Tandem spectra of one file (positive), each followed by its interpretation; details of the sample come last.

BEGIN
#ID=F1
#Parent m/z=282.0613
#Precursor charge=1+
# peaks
MZ 167.993, y 100, id C7H6NS2+
MZ 236.056, y 36, id C12H14NS2+ (CH2O2 lost)
MZ 282.062, y 34, id C13H16NO2S2+ (precursor)
MZ 264.051, y 34, id C13H14NOS2+ (H2O lost)
MZ 265.216, y 19
MZ 179.994, y 12, id C8H6NS2+
MZ 168.996, y 9
MZ 81.070, y 6, id C6H9+
MZ 95.085, y 6, id C7H11+
MZ 129.091, y 6, id C7H13O2+
END
C13H16NO2S2+; most likely C13H15NO2S2 as [M+H]+. No structure assigned. Likely class: Benzothiazoles. RT 10.7 min.

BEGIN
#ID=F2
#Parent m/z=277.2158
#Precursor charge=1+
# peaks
MZ 93.070, y 100, id C7H9+
MZ 277.216, y 86, id C18H29O2+ (precursor)
MZ 81.070, y 75, id C6H9+
MZ 79.054, y 68, id C6H7+
MZ 95.085, y 66, id C7H11+
MZ 107.085, y 45, id C8H11+
MZ 121.101, y 38, id C9H13+
MZ 91.054, y 37, id C7H7+
MZ 135.117, y 36, id C10H15+
MZ 109.101, y 27, id C8H13+
END
The ion is C18H29O2+. RT 11.1 min.

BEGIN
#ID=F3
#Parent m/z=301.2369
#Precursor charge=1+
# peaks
MZ 265.216, y 100, id C17H29O2+ (2 H2O lost)
MZ 165.978, y 53
MZ 95.085, y 20, id C7H11+
MZ 81.070, y 19, id C6H9+
MZ 266.220, y 18
MZ 109.101, y 17, id C8H13+
MZ 99.080, y 16, id C6H11O+
MZ 121.101, y 15, id C9H13+
MZ 185.117, y 15, id C10H17O3+
MZ 93.070, y 14, id C7H9+
END
C17H33O4+; most likely C17H32O4 as [M+H]+. No structure assigned. RT 10.6 min.

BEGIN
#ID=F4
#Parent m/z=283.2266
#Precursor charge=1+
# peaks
MZ 265.216, y 100, id C17H29O2+ (H2O lost)
MZ 81.069, y 20, id C6H9+
MZ 125.095, y 19, id C8H13O+
MZ 95.085, y 19, id C7H11+
MZ 266.219, y 16
MZ 109.101, y 15, id C8H13+
MZ 167.993, y 11
MZ 93.070, y 11, id C7H9+
MZ 237.221, y 10, id C16H29O+ (CH2O2 lost)
MZ 283.227, y 10, id C17H31O3+ (precursor)
END
The ion is C17H31O3+. RT 10.6 min.

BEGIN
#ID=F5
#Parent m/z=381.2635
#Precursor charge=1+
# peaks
MZ 381.263, y 100, id C22H37O5+ (precursor)
MZ 165.127, y 54, id C11H17O+
MZ 289.216, y 42, id C19H29O2+ (C3H8O3 lost)
MZ 109.064, y 21, id C7H9O+
MZ 163.111, y 11, id C11H15O+
MZ 290.220, y 10
MZ 121.064, y 10, id C8H9O+
MZ 191.142, y 9, id C13H19O+
MZ 93.069, y 9, id C7H9+
MZ 95.086, y 8, id C7H11+
END
The ion is C22H37O5+. RT 10.7 min.

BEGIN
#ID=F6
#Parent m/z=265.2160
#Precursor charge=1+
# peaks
MZ 265.215, y 100, id C17H29O2+ (precursor)
MZ 95.085, y 45, id C7H11+
MZ 81.070, y 39, id C6H9+
MZ 125.096, y 27, id C8H13O+
MZ 109.101, y 26, id C8H13+
MZ 93.070, y 17, id C7H9+
MZ 79.054, y 14, id C6H7+
MZ 123.117, y 13, id C9H15+
MZ 107.085, y 12, id C8H11+
MZ 137.131, y 9, id C10H17+
END
The ion is C17H29O2+. Likely class: Fatty Acyls. Co-elutes with F3, which gives this ion as a fragment: possibly formed in the source. RT 10.5 min.

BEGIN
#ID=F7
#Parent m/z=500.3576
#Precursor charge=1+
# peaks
MZ 212.164, y 100, id C12H22NO2+
MZ 184.170, y 34, id C11H22NO+
MZ 482.347, y 32, id C27H48NO6+ (H2O lost)
MZ 500.358, y 26, id C27H50NO7+ (precursor)
MZ 286.201, y 14, id C15H28NO4+
MZ 271.191, y 13
MZ 213.168, y 12
MZ 121.100, y 12, id C9H13+
MZ 483.349, y 8
MZ 72.044, y 8, id C3H6NO+
END
C27H50NO7+; most likely C27H49NO7 as [M+H]+. No structure assigned. RT 11.1 min.

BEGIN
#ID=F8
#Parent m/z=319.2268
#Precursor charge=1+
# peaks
MZ 265.216, y 100, id C17H29O2+ (C3H2O lost)
MZ 93.070, y 46, id C7H9+
MZ 283.226, y 34
MZ 185.118, y 26, id C10H17O3+
MZ 81.069, y 26, id C6H9+
MZ 121.101, y 25, id C9H13+
MZ 95.085, y 23, id C7H11+
MZ 107.085, y 22, id C8H11+
MZ 266.218, y 21
MZ 151.112, y 20, id C10H15O+
END
Level 4: C20H31O3+. RT 10.5 min.

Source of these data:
Organism or sample type: Burkholderia cenocepacia
Mass spectrometer: impact II
Preparation in this study: Cultures extracted with ethyl acetate or C18 SPE; extracts analysed by UPLC-HRMS/MS on a Bruker impact II in positive mode.
Medium: M9 minimal medium
Method: positive mode, impact II
Extract: C18 SPE
Strain: J2315
Data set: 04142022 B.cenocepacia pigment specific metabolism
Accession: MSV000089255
